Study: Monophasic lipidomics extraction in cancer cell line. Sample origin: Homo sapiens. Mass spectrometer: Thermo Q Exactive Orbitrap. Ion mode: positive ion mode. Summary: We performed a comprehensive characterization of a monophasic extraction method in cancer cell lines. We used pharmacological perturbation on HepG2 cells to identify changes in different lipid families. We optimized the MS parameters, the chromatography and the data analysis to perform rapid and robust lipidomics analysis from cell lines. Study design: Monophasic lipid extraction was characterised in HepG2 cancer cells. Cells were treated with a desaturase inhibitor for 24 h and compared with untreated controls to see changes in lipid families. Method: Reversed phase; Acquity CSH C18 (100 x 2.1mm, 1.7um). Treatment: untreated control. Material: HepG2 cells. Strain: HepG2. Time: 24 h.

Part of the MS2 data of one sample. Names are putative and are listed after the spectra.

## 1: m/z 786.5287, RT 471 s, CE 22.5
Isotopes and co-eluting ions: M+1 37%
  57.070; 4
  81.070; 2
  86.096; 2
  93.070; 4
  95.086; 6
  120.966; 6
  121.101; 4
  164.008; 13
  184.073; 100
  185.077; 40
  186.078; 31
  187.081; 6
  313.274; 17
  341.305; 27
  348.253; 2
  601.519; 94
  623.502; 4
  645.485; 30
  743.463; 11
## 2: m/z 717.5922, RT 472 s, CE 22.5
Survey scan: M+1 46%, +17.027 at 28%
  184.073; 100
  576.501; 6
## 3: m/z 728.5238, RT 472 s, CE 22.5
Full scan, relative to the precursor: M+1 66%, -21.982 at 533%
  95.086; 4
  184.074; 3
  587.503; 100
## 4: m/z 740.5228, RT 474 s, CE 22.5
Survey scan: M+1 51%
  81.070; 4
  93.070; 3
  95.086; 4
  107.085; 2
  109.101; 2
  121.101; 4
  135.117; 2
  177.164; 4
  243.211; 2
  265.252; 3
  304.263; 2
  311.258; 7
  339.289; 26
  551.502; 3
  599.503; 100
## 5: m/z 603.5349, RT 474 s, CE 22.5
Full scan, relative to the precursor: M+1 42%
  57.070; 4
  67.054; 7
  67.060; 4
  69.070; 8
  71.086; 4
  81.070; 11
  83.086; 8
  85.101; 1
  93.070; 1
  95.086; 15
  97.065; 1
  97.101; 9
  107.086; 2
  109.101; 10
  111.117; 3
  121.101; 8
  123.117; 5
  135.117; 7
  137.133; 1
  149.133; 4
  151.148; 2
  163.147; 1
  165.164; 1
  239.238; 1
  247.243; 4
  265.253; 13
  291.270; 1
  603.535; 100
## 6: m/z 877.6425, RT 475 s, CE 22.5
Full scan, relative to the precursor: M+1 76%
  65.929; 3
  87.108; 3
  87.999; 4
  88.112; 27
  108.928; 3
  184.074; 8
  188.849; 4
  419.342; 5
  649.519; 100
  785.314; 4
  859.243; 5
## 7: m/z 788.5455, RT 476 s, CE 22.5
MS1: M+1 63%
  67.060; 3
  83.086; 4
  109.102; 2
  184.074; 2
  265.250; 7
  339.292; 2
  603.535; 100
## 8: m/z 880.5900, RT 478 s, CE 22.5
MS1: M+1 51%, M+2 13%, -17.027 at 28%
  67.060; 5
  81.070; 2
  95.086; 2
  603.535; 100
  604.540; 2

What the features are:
1 (786.5287): Level 3: PS 36:3 | C42H76NO10P | [M+H]+. Only the total of carbons and double bonds is known.
Fragment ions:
93.070 C7H9+
95.086 C7H11+
313.274 C19H37O3+
341.305 C21H41O3+
601.519 C39H69O4+
645.485 C36H70O7P+
2 (717.5922): Ion C40H82N2O6P+, likely [M+H]+ of C40H81N2O6P; structure open.
Fragment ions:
184.073 C5H15NO4P+
3 (728.5238): Ion formula C40H75NO8P+; adduct and structure open.
Fragment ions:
95.086 C7H11+
587.503 C38H67O4+
4 (740.5228): Fragments are those of a phosphatidylethanolamine. Mass fits PE 36:4, C41H74NO8P, as [M+H]+.
Fragment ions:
95.086 C7H11+
311.258 C19H35O3+
339.289 C21H39O3+
599.503 C39H67O4+
5 (603.5349): Ion formula C39H71O4+; adduct and structure open. Likely class: Glycerolipids.
Fragment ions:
57.070 C4H9+
67.054 C5H7+
69.070 C5H9+
71.086 C5H11+
81.070 C6H9+
83.086 C6H11+
85.101 C6H13+
93.070 C7H9+
95.086 C7H11+
97.065 C6H9O+
97.101 C7H13+
107.086 C8H11+
109.101 C8H13+
111.117 C8H15+
121.101 C9H13+
123.117 C9H15+
135.117 C10H15+
137.133 C10H17+
149.133 C11H17+
151.148 C11H19+
163.147 C12H19+
165.164 C12H21+
239.238 C16H31O+
247.243 C18H31+
265.253 C18H33O+
291.270 C20H35O+
603.535 precursor
6 (877.6425): No annotation.
7 (788.5455): Lipid: PS 36:2 (C42H78NO10P, [M+H]+). Only the total of carbons and double bonds is known.
Fragment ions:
83.086 C6H11+
603.535 C39H71O4+
8 (880.5900): Lipid: PI 36:2 (C45H83O13P, [M+NH4]+). Sum composition; the individual chains are not resolved.
Fragment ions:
603.535 C39H71O4+
